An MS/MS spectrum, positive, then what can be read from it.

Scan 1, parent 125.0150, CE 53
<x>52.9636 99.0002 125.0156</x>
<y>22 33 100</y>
<label>"" "C5H4Cl+" "C7H6Cl+ precursor"</label>
The ion is C7H6Cl+. Possibly formed in the source. RT 23.5 min.

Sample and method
Sample origin: Rattus norvegicus
MS platform: Thermo Q Exactive Orbitrap
Run details: material: serum; dose: 15 mg/kg/day; health: control (group housed); treatment: fluoxetine; time: 3 weeks treatment; chromatography: HILIC; SeQuant ZIC-HILIC (150 x 2.1mm,5um)
Dataset: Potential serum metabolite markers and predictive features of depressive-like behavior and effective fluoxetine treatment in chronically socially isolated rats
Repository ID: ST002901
